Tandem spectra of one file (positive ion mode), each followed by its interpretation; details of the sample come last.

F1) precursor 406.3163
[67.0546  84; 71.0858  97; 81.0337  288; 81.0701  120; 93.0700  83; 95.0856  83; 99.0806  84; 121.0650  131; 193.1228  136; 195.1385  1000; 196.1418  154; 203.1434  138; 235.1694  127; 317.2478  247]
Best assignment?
Ion C21H44NO6+, likely [M+NH4]+ of C21H40O6; structure open. It comes off at 218 s.
Annotated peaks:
  67.0546: C5H7+
  71.0858: C5H11+
  81.0337: C5H5O+
  81.0701: C6H9+
  93.0700: C7H9+
  95.0856: C7H11+
  99.0806: C6H11O+
  121.0650: C8H9O+
  193.1228: C12H17O2+
  195.1385: C12H19O2+
  203.1434: C14H19O+
  317.2478: C21H33O2+ (loss of H11NO4)

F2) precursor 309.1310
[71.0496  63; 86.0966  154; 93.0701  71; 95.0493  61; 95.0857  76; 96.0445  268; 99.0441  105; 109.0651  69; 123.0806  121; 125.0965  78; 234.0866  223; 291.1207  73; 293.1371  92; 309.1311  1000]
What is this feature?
Formula C12H16N6O4 ([M+H]+), rings plus double bonds: 8. No structure assigned. It comes off at 158 s.
Annotated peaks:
  71.0496: C4H7O+
  86.0966: C5H12N+
  93.0701: C7H9+
  95.0493: C6H7O+
  95.0857: C7H11+
  96.0445: C5H6NO+
  99.0441: C5H7O2+
  109.0651: C7H9O+
  123.0806: C8H11O+
  125.0965: C8H13O+
  234.0866: C9H10N6O2+•
  291.1207: C12H15N6O3+ (loss of H2O)
  309.1311: C12H17N6O4+ precursor

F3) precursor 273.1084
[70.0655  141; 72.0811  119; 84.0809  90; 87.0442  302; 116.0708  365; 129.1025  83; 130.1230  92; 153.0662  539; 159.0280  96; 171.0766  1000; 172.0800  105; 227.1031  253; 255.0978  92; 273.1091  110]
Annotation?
Ion C11H17N2O6+, likely [M+H]+ of C11H16N2O6; structure open. Class: Carboxylic acids and derivatives. It comes off at 43 s.
Annotated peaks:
  70.0655: C4H8N+
  72.0811: C4H10N+
  84.0809: C5H10N+
  87.0442: C4H7O2+
  116.0708: C5H10NO2+
  129.1025: C6H13N2O+
  153.0662: C7H9N2O2+
  159.0280: C6H7O5+
  171.0766: C7H11N2O3+
  227.1031: C10H15N2O4+ (loss of CH2O2)
  255.0978: C11H15N2O5+ (loss of H2O)
  273.1091: C11H17N2O6+ precursor

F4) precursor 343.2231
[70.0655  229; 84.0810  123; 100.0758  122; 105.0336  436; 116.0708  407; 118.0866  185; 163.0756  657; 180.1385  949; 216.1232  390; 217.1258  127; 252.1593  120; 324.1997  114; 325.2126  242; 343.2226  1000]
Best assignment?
Ion formula C17H31N2O5+; adduct and structure open. It comes off at 48 s.
Annotated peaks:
  70.0655: C4H8N+
  84.0810: C5H10N+
  100.0758: C5H10NO+
  105.0336: C7H5O+
  116.0708: C5H10NO2+
  118.0866: C5H12NO2+
  163.0756: C10H11O2+
  180.1385: C11H18NO+
  216.1232: C10H18NO4+
  252.1593: C14H22NO3+ (loss of C3H9NO2)
  325.2126: C17H29N2O4+ (loss of H2O)
  343.2226: C17H31N2O5+ precursor

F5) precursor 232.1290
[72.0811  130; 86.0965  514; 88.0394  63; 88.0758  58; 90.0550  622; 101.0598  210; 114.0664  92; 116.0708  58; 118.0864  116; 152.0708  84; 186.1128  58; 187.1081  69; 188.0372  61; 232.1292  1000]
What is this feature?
Ion C9H18N3O4+, likely [M+H]+ of C9H17N3O4; structure open. It comes off at 22 s.
Annotated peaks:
  72.0811: C4H10N+
  86.0965: C5H12N+
  88.0394: C3H6NO2+
  88.0758: C4H10NO+
  90.0550: C3H8NO2+
  101.0598: C5H9O2+
  114.0664: C4H8N3O+
  116.0708: C5H10NO2+
  118.0864: C5H12NO2+
  152.0708: C8H10NO2+ (loss of CH8N2O2)
  187.1081: C8H15N2O3+ (loss of CH3NO)
  232.1292: C9H18N3O4+ precursor

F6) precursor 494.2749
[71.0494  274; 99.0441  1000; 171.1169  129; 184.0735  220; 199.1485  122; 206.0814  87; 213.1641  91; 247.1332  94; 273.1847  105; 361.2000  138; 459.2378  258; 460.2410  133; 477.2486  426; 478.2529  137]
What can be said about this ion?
Ion C26H40NO8+, likely [M+NH4]+ of C26H36O8; structure open. It comes off at 194 s.
Annotated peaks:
  71.0494: C4H7O+
  99.0441: C5H7O2+
  171.1169: C13H15+
  184.0735: C9H12O4+•
  199.1485: C15H19+
  206.0814: C11H12NO3+
  213.1641: C16H21+
  247.1332: C15H19O3+
  273.1847: C18H25O2+
  459.2378: C26H35O7+ (loss of H2O + NH3)
  477.2486: C26H37O8+ (loss of NH3)

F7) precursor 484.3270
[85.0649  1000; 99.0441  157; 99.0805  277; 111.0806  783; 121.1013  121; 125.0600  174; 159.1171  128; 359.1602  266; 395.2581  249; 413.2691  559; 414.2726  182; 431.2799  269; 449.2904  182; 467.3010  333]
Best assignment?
Ion C26H46NO7+, likely [M+NH4]+ of C26H42O7; structure open. It comes off at 217 s.
Annotated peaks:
  85.0649: C5H9O+
  99.0441: C5H7O2+
  99.0805: C6H11O+
  111.0806: C7H11O+
  121.1013: C9H13+
  125.0600: C7H9O2+
  159.1171: C12H15+
  395.2581: C26H35O3+ (loss of H11NO4)
  413.2691: C26H37O4+ (loss of H9NO3)
  431.2799: C26H39O5+ (loss of 2 H2O + NH3)
  449.2904: C26H41O6+ (loss of H2O + NH3)
  467.3010: C26H43O7+ (loss of NH3)

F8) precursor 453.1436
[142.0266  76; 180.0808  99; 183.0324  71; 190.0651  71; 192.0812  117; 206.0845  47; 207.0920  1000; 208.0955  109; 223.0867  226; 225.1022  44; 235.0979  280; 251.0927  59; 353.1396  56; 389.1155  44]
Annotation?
Ion C22H22ClN6O3+, likely [M+H]+ of C22H21ClN6O3; structure open. It comes off at 201 s.
Annotated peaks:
  142.0266: C3H9ClNO3+
  180.0808: C13H10N+
  183.0324: C8H8ClN2O+
  190.0651: C14H8N+
  192.0812: C14H10N+
  207.0920: C14H11N2+
  223.0867: C14H11N2O+
  225.1022: C14H13N2O+
  235.0979: C14H11N4+
  251.0927: C14H11N4O+
  353.1396: C22H17N4O+

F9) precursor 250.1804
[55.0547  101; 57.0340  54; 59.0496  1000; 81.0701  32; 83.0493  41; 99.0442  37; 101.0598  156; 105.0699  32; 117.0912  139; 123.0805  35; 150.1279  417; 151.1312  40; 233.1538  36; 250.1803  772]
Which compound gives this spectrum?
Ion formula C15H24NO2+; adduct and structure open. It comes off at 168 s.
Annotated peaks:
  55.0547: C4H7+
  57.0340: C3H5O+
  59.0496: C3H7O+
  83.0493: C5H7O+
  101.0598: C5H9O2+
  117.0912: C6H13O2+
  150.1279: C10H16N+
  250.1803: C15H24NO2+ precursor

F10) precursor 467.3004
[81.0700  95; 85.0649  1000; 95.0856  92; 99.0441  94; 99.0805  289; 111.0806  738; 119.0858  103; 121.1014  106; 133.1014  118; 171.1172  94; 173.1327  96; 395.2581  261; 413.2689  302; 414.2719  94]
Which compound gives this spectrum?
Ion formula C26H43O7+; adduct and structure open. Co-elutes with F7, which gives this ion as a fragment: possibly formed in the source. It comes off at 217 s.
Annotated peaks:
  81.0700: C6H9+
  85.0649: C5H9O+
  95.0856: C7H11+
  99.0441: C5H7O2+
  99.0805: C6H11O+
  111.0806: C7H11O+
  119.0858: C9H11+
  121.1014: C9H13+
  133.1014: C10H13+
  171.1172: C13H15+
  173.1327: C13H17+
  395.2581: C26H35O3+ (loss of H8O4)
  413.2689: C26H37O4+ (loss of 3 H2O)

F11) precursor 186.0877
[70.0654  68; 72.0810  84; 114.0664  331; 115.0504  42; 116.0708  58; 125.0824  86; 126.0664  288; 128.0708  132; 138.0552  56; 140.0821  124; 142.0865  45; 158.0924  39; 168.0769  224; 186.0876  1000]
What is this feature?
Ion C7H12N3O3+, likely [M+H]+ of C7H11N3O3; structure open. It comes off at 18 s.
Annotated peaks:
  70.0654: C4H8N+
  72.0810: C4H10N+
  114.0664: C4H8N3O+ (loss of C3H4O2)
  115.0504: C4H7N2O2+ (loss of C3H5NO)
  126.0664: C5H8N3O+ (loss of C2H4O2)
  128.0708: C6H10NO2+ (loss of CH2N2O)
  140.0821: C6H10N3O+ (loss of CH2O2)
  158.0924: C6H12N3O2+ (loss of CO)
  168.0769: C7H10N3O2+ (loss of H2O)
  186.0876: C7H12N3O3+ precursor

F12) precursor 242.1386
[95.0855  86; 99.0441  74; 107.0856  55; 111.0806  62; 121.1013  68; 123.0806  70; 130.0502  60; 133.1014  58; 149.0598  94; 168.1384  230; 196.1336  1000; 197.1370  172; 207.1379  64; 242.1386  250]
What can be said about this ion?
Ion C12H20NO4+, likely [M+H]+ of C12H19NO4; structure open. It comes off at 195 s.
Annotated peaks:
  95.0855: C7H11+
  99.0441: C5H7O2+
  107.0856: C8H11+
  111.0806: C7H11O+
  121.1013: C9H13+
  123.0806: C8H11O+
  130.0502: C5H8NO3+
  133.1014: C10H13+
  149.0598: C9H9O2+ (loss of C3H11NO2)
  168.1384: C10H18NO+ (loss of C2H2O3)
  196.1336: C11H18NO2+ (loss of CH2O2)
  242.1386: C12H20NO4+ precursor
Possible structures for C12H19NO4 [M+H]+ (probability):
  CCC(C)(C)C(=O)C(=O)N1CCCC1C(=O)O: 7%
  CCCCCCC(=O)N1C(=O)CCC1C(=O)O (in silico): 4%
  something else: 89%

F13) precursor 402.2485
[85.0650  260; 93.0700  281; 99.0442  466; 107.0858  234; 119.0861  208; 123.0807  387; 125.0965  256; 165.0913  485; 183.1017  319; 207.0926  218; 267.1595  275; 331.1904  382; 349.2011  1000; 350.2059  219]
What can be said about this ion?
Ion C20H36NO7+, likely [M+NH4]+ of C20H32O7; structure open. It comes off at 213 s.
Annotated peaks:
  85.0650: C5H9O+
  93.0700: C7H9+
  99.0442: C5H7O2+
  107.0858: C8H11+
  119.0861: C9H11+
  123.0807: C8H11O+
  125.0965: C8H13O+
  165.0913: C10H13O2+
  183.1017: C10H15O3+
  267.1595: C15H23O4+
  331.1904: C20H27O4+ (loss of H9NO3)
  349.2011: C20H29O5+ (loss of 2 H2O + NH3)

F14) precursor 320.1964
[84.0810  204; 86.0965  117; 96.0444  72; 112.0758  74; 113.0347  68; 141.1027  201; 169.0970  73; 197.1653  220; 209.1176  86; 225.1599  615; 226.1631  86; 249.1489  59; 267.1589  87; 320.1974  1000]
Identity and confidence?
Ion formula C17H26N3O3+; adduct and structure open. It comes off at 124 s.
Annotated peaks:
  84.0810: C5H10N+
  86.0965: C5H12N+
  96.0444: C5H6NO+
  112.0758: C6H10NO+
  113.0347: C4H5N2O2+
  141.1027: C7H13N2O+
  169.0970: C8H13N2O2+
  197.1653: C11H21N2O+
  209.1176: C12H17O3+
  225.1599: C12H21N2O2+ (loss of C5H5NO)
  249.1489: C15H21O3+ (loss of C2H5N3)
  267.1589: C13H21N3O3+•
  320.1974: C17H26N3O3+ precursor

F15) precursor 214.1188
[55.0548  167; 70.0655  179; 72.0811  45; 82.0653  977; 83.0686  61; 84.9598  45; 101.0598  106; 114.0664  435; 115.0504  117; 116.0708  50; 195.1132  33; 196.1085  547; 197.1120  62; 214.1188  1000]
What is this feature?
Ion formula C9H16N3O3+; adduct and structure open. It comes off at 21 s.
Annotated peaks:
  55.0548: C4H7+
  70.0655: C4H8N+
  72.0811: C4H10N+
  82.0653: C5H8N+
  101.0598: C5H9O2+
  114.0664: C4H8N3O+
  115.0504: C4H7N2O2+ (loss of C5H9NO)
  196.1085: C9H14N3O2+ (loss of H2O)
  214.1188: C9H16N3O3+ precursor

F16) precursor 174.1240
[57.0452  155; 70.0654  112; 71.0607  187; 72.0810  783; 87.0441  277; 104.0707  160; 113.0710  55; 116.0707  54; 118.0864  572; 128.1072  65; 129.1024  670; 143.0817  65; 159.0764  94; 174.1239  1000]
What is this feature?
Ion C7H16N3O2+, likely [M+H]+ of C7H15N3O2; structure open. It comes off at 21 s.
Annotated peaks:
  57.0452: C2H5N2+
  70.0654: C4H8N+
  71.0607: C3H7N2+
  72.0810: C4H10N+
  87.0441: C4H7O2+ (loss of C3H9N3)
  104.0707: C4H10NO2+ (loss of C3H6N2)
  113.0710: C5H9N2O+ (loss of C2H7NO)
  116.0707: C5H10NO2+ (loss of C2H6N2)
  118.0864: C5H12NO2+ (loss of C2H4N2)
  129.1024: C6H13N2O+ (loss of CH3NO)
  143.0817: C6H11N2O2+ (loss of CH5N)
  174.1239: C7H16N3O2+ precursor
Possible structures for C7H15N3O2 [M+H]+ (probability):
  CN=C(N)NC(C(=O)O)C(C)C (in silico): 5%
  CN=C(NC)NCCCC(=O)O (in silico): 4%
  NIO, CC(=N)NCCCC(N)C(=O)O: 4%
  something else: 87%

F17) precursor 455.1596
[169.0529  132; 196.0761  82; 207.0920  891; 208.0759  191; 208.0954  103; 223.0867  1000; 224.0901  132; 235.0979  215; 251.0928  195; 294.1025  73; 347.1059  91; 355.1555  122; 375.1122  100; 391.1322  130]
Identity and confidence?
Ion C22H24ClN6O3+, likely [M+H]+ of C22H23ClN6O3; structure open. It comes off at 194 s.
Annotated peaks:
  169.0529: C8H10ClN2+
  196.0761: C13H10NO+
  207.0920: C14H11N2+
  208.0759: C14H10NO+
  223.0867: C14H11N2O+
  235.0979: C14H11N4+
  251.0928: C14H11N4O+
  294.1025: C20H12N3+
  347.1059: C20H16ClN4+
  355.1555: C22H19N4O+
  375.1122: C20H16ClN6+ (loss of C2H8O3)

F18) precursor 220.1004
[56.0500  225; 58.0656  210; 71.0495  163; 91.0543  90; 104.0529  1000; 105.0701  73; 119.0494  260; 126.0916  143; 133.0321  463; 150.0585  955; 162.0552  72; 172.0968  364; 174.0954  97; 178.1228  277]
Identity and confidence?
Ion C9H18NO3S+, likely [M+H]+ of C9H17NO3S; structure open. Class: Carboxylic acids and derivatives. It comes off at 163 s.
Annotated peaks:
  56.0500: C3H6N+
  58.0656: C3H8N+
  71.0495: C4H7O+
  91.0543: C7H7+
  104.0529: C4H10NS+
  105.0701: C8H9+
  119.0494: C8H7O+
  126.0916: C7H12NO+ (loss of C2H6O2S)
  133.0321: C5H9O2S+ (loss of C4H9NO)
  150.0585: C5H12NO2S+ (loss of C4H6O)
  172.0968: C8H14NO3+ (loss of CH4S)
  174.0954: C8H16NOS+ (loss of CH2O2)
Possible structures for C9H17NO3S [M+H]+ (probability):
  Met-C4:0, CCCC(=O)NC(CCSC)C(=O)O: 10%
  something else: 90%

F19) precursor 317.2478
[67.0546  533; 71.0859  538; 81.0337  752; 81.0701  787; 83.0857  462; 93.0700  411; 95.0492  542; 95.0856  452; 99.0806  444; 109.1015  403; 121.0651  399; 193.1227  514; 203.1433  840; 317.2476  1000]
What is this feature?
Ion formula C21H33O2+; adduct and structure open. It comes off at 218 s.
Annotated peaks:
  67.0546: C5H7+
  71.0859: C5H11+
  81.0337: C5H5O+
  81.0701: C6H9+
  83.0857: C6H11+
  93.0700: C7H9+
  95.0492: C6H7O+
  95.0856: C7H11+
  99.0806: C6H11O+
  109.1015: C8H13+
  121.0651: C8H9O+
  193.1227: C12H17O2+
  203.1433: C14H19O+
  317.2476: C21H33O2+ precursor

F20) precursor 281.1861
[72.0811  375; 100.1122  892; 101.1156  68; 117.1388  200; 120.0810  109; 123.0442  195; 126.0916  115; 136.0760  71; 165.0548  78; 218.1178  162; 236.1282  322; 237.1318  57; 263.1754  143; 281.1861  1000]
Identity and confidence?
Ion C15H25N2O3+, likely [M+H]+ of C15H24N2O3; structure open. It comes off at 42 s.
Annotated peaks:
  72.0811: C4H10N+
  100.1122: C6H14N+
  117.1388: C6H17N2+
  120.0810: C8H10N+
  123.0442: C7H7O2+
  126.0916: C7H12NO+
  136.0760: C8H10NO+
  165.0548: C9H9O3+
  218.1178: C13H16NO2+ (loss of C2H9NO)
  236.1282: C13H18NO3+ (loss of C2H7N)
  263.1754: C15H23N2O2+ (loss of H2O)
  281.1861: C15H25N2O3+ precursor

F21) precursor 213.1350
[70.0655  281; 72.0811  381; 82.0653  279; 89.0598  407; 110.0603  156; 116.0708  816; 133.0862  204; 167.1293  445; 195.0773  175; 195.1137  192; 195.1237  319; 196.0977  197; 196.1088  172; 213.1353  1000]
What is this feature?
Ion C9H17N4O2+, likely [M+H]+ of C9H16N4O2; structure open. It comes off at 37 s.
Annotated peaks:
  70.0655: C4H8N+
  72.0811: C4H10N+
  82.0653: C5H8N+
  110.0603: C6H8NO+
  116.0708: C5H10NO2+ (loss of C4H7N3)
  167.1293: C8H15N4+ (loss of CH2O2)
  195.1237: C9H15N4O+ (loss of H2O)
  196.1088: C9H14N3O2+ (loss of NH3)
  213.1353: C9H17N4O2+ precursor

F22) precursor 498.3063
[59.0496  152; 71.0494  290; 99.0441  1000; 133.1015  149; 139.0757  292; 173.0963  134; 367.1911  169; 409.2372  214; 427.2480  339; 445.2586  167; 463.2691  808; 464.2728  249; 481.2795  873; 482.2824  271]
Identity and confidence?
Ion C26H44NO8+, likely [M+NH4]+ of C26H40O8; structure open. It comes off at 217 s.
Annotated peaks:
  59.0496: C3H7O+
  71.0494: C4H7O+
  99.0441: C5H7O2+
  133.1015: C10H13+
  139.0757: C8H11O2+
  173.0963: C12H13O+
  367.1911: C23H27O4+
  409.2372: C26H33O4+ (loss of H11NO4)
  427.2480: C26H35O5+ (loss of H9NO3)
  445.2586: C26H37O6+ (loss of 2 H2O + NH3)
  463.2691: C26H39O7+ (loss of H2O + NH3)
  481.2795: C26H41O8+ (loss of NH3)

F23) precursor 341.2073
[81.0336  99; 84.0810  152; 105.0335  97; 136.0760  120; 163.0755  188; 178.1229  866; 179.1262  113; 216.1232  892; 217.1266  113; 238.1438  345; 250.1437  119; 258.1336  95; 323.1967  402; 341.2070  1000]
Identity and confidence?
Ion C17H29N2O5+, likely [M+H]+ of C17H28N2O5; structure open. It comes off at 49 s.
Annotated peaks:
  81.0336: C5H5O+
  84.0810: C5H10N+
  105.0335: C7H5O+
  136.0760: C8H10NO+
  163.0755: C10H11O2+
  178.1229: C11H16NO+
  216.1232: C10H18NO4+
  238.1438: C13H20NO3+
  250.1437: C14H20NO3+ (loss of C3H9NO2)
  258.1336: C12H20NO5+ (loss of C5H9N)
  323.1967: C17H27N2O4+ (loss of H2O)
  341.2070: C17H29N2O5+ precursor

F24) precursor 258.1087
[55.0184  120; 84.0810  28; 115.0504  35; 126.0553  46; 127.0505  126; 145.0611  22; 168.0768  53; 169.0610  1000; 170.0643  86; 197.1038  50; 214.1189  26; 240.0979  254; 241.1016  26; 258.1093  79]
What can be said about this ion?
Ion C10H16N3O5+, likely [M+H]+ of C10H15N3O5; structure open. It comes off at 29 s.
Annotated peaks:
  55.0184: C3H3O+
  126.0553: C6H8NO2+
  127.0505: C5H7N2O2+
  168.0768: C7H10N3O2+ (loss of C3H6O3)
  169.0610: C7H9N2O3+ (loss of C3H7NO2)
  240.0979: C10H14N3O4+ (loss of H2O)
  258.1093: C10H16N3O5+ precursor

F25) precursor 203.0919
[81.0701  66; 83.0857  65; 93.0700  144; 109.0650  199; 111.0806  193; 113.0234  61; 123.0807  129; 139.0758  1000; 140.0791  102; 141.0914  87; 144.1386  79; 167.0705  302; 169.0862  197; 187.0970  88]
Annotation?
Tentative composition C9H15O5+. It comes off at 126 s.
Annotated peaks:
  81.0701: C6H9+
  83.0857: C6H11+
  93.0700: C7H9+
  109.0650: C7H9O+ (loss of C2H6O4)
  111.0806: C7H11O+ (loss of C2H4O4)
  113.0234: C5H5O3+ (loss of C4H10O2)
  123.0807: C8H11O+ (loss of CH4O4)
  139.0758: C8H11O2+ (loss of CH2O2 + H2O)
  141.0914: C8H13O2+ (loss of CH2O3)
  167.0705: C9H11O3+ (loss of 2 H2O)

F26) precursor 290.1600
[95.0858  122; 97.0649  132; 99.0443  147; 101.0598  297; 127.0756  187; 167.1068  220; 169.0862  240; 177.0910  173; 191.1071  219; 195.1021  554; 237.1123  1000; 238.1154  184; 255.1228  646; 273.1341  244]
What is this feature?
Ion formula C13H24NO6+; adduct and structure open. It comes off at 160 s.
Annotated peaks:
  95.0858: C7H11+
  97.0649: C6H9O+
  99.0443: C5H7O2+
  101.0598: C5H9O2+
  127.0756: C7H11O2+
  167.1068: C10H15O2+
  169.0862: C9H13O3+
  177.0910: C11H13O2+
  191.1071: C12H15O2+ (loss of CH9NO4)
  195.1021: C11H15O3+ (loss of C2H9NO3)
  237.1123: C13H17O4+ (loss of 2 H2O + NH3)
  255.1228: C13H19O5+ (loss of H2O + NH3)
  273.1341: C13H21O6+ (loss of NH3)

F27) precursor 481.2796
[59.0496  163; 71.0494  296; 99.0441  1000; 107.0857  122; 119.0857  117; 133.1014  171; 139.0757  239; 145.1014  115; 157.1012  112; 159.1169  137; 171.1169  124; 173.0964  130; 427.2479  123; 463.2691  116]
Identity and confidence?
Tentative composition C26H41O8+. It comes off at 216 s.
Annotated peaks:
  59.0496: C3H7O+
  71.0494: C4H7O+
  99.0441: C5H7O2+
  107.0857: C8H11+
  119.0857: C9H11+
  133.1014: C10H13+
  139.0757: C8H11O2+
  145.1014: C11H13+
  157.1012: C12H13+
  159.1169: C12H15+
  171.1169: C13H15+
  173.0964: C12H13O+
  427.2479: C26H35O5+ (loss of 3 H2O)
  463.2691: C26H39O7+ (loss of H2O)

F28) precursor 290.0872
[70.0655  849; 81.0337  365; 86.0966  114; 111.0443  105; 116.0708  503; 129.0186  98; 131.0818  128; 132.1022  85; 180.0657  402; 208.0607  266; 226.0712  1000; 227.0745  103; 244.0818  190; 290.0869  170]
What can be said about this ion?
Ion formula C11H16NO8+; adduct and structure open. Class: Carboxylic acids and derivatives. It comes off at 45 s.
Annotated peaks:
  70.0655: C4H8N+
  81.0337: C5H5O+
  86.0966: C5H12N+
  111.0443: C6H7O2+
  116.0708: C5H10NO2+
  129.0186: C5H5O4+
  180.0657: C9H10NO3+
  208.0607: C10H10NO4+ (loss of CH6O4)
  226.0712: C10H12NO5+ (loss of CH2O2 + H2O)
  244.0818: C10H14NO6+ (loss of CH2O2)
  290.0869: C11H16NO8+ precursor

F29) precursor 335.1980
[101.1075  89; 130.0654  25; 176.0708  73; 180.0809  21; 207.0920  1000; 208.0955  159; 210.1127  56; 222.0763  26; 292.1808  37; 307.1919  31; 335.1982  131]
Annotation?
Ion C19H23N6+, likely [M+H]+ of C19H22N6; structure open. Class: Benzene and substituted derivatives. It comes off at 190 s.
Annotated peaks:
  101.1075: C5H13N2+
  207.0920: C14H11N2+
  335.1982: C19H23N6+ precursor
Possible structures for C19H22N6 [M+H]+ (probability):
  CCCCC(N)=NCc1ccc(-c2ccccc2-c2nn[nH]n2)cc1: 29%
  CN1CCN(Cc2ccc(-c3ccccc3-c3nn[nH]n3)cc2)CC1: 17%
  something else: 54%

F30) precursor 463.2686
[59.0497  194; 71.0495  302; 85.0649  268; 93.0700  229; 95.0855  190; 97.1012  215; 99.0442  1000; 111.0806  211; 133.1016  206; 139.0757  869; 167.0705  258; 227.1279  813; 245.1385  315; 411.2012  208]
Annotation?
Ion formula C26H39O7+; adduct and structure open. It comes off at 218 s.
Annotated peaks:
  59.0497: C3H7O+
  71.0495: C4H7O+
  85.0649: C5H9O+
  93.0700: C7H9+
  95.0855: C7H11+
  97.1012: C7H13+
  99.0442: C5H7O2+
  111.0806: C7H11O+
  133.1016: C10H13+
  139.0757: C8H11O2+
  167.0705: C9H11O3+
  227.1279: C12H19O4+
  245.1385: C12H21O5+

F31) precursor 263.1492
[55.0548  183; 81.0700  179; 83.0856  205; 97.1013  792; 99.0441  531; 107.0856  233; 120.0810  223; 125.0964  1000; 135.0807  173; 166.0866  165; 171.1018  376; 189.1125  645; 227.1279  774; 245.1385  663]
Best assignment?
Best formula C12H22O6 as [M+H]+; not identified further. It comes off at 178 s.
Annotated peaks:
  55.0548: C4H7+
  81.0700: C6H9+
  83.0856: C6H11+
  97.1013: C7H13+
  99.0441: C5H7O2+
  107.0856: C8H11+
  125.0964: C8H13O+
  135.0807: C9H11O+
  171.1018: C9H15O3+ (loss of C3H8O3)
  189.1125: C9H17O4+ (loss of C3H6O2)
  227.1279: C12H19O4+ (loss of 2 H2O)
  245.1385: C12H21O5+ (loss of H2O)

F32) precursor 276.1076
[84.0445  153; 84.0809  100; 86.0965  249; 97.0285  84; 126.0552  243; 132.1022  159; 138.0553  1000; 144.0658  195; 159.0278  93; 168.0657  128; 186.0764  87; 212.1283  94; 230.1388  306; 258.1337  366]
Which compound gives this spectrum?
Ion formula C11H18NO7+; adduct and structure open. It comes off at 22 s.
Annotated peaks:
  84.0445: C4H6NO+
  84.0809: C5H10N+
  86.0965: C5H12N+
  97.0285: C5H5O2+
  126.0552: C6H8NO2+
  132.1022: C6H14NO2+
  138.0553: C7H8NO2+
  144.0658: C6H10NO3+
  168.0657: C8H10NO3+
  186.0764: C8H12NO4+ (loss of C3H6O3)
Possible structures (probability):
  CC(O)=NC1C2OCC(O2)C(O)C1OC(C)C(=O)O as [M+H]+: 18%
  N-Acetylmuramic Acid, CC(=O)NC1C(O)OC(CO)C(O)C1OC(C)C(=O)O as [M+H-H2O]+: 16%
  something else: 66%

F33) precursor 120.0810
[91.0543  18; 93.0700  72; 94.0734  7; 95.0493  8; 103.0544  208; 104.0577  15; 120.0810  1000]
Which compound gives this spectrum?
Ion formula C8H10N+; adduct and structure open. It comes off at 33 s.
Annotated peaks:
  91.0543: C7H7+ (loss of CH3N)
  93.0700: C7H9+ (loss of HCN)
  103.0544: C8H7+ (loss of NH3)
  120.0810: C8H10N+ precursor

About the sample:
Sample origin: Homo sapiens
Mass spectrometer: Q Exactive
Study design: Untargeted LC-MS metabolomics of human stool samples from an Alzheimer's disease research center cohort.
Sample metadata: material: stool
Study: U19 Stanford ADRC Samples
Tags: metabolomics, stool samples
